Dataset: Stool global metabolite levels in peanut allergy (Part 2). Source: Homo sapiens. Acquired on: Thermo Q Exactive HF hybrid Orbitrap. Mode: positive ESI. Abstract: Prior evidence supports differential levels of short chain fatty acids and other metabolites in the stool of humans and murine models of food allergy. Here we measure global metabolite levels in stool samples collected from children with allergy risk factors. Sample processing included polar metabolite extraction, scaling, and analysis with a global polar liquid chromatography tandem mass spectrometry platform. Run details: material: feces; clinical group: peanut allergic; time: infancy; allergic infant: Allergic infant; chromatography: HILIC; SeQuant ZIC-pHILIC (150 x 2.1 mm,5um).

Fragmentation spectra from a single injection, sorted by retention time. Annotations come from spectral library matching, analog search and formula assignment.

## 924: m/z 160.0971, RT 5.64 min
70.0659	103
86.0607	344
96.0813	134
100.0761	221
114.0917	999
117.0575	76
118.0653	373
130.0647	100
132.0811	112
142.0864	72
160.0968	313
Composition C7H14NO3+; not identified further.
Peaks: 160.0968: C7H14NO3+ (precursor); 142.0864: C7H12NO2+ loss of H2O; 114.0917: C6H12NO+ loss of CH2O2; 100.0761: C5H10NO+ loss of C2H4O2; 96.0813: C6H10N+ loss of CH2O2 + H2O; 86.0607: C4H8NO+ loss of C3H6O2; 70.0659: C4H8N+ loss of C3H6O3

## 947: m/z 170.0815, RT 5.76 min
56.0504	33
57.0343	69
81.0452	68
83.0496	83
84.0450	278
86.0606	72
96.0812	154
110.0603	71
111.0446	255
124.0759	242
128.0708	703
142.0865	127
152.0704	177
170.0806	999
Likely formula C8H11NO3 ([M+H]+, ion C8H12NO3+).
Peaks: 170.0806: C8H12NO3+ (precursor); 152.0704: C8H10NO2+ loss of H2O; 142.0865: C7H12NO2+ loss of CO; 128.0708: C6H10NO2+ loss of C2H2O; 124.0759: C7H10NO+ loss of CH2O2; 111.0446: C6H7O2+ loss of C2H5NO; 110.0603: C6H8NO+ loss of C2H4O2; 96.0812: C6H10N+ loss of C2H2O3; 86.0606: C4H8NO+ loss of C4H4O2; 84.0450: C4H6NO+ loss of C4H6O2; 83.0496: C5H7O+ loss of C3H5NO2; 57.0343: C3H5O+; 56.0504: C3H6N+

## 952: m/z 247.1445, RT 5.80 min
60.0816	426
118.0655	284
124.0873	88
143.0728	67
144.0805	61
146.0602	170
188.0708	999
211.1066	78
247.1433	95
Putatively Hypaphorine (C14H19N2O2, [M]+): C[N+](C)(C)C(Cc1c[nH]c2ccccc12)C(=O)O Stereochemistry is not determined.
Peaks: 247.1433: C14H19N2O2+ (precursor); 188.0708: C11H10NO2+ loss of C3H9N; 146.0602: C9H8NO+; 144.0805: C10H10N+; 118.0655: C8H8N+; 60.0816: C3H10N+ protonated trimethylamine

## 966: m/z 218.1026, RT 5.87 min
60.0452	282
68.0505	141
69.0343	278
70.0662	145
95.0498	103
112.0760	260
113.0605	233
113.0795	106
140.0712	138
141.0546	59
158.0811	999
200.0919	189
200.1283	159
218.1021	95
Likely formula C9H15NO5 ([M+H]+, ion C9H16NO5+).
Peaks: 218.1021: C9H16NO5+ (precursor); 200.0919: C9H14NO4+ loss of H2O; 158.0811: C7H12NO3+ loss of C2H4O2; 141.0546: C7H9O3+ loss of C2H7NO2; 140.0712: C7H10NO2+ loss of C2H6O3; 113.0605: C6H9O2+; 112.0760: C6H10NO+; 95.0498: C6H7O+; 69.0343: C4H5O+; 68.0505: C4H6N+; 60.0452: C2H6NO+

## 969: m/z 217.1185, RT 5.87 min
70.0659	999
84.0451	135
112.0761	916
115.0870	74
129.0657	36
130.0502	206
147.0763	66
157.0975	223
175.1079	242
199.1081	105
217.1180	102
Formula C9H16N2O4, ion [M+H]+. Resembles 2,5-Bis(acetylamino)pentanoic acid (CC(=O)NCCCC(NC(C)=O)C(=O)O) but not peak for peak; possibly an isomer.
Peaks: 217.1180: C9H17N2O4+ (precursor); 199.1081: C9H15N2O3+ loss of H2O; 175.1079: C7H15N2O3+ loss of C2H2O; 157.0975: C7H13N2O2+ loss of C2H4O2; 130.0502: C5H8NO3+ loss of C4H9NO; 129.0657: C5H9N2O2+ loss of C4H8O2; 115.0870: C5H11N2O+; 112.0761: C6H10NO+; 70.0659: C4H8N+
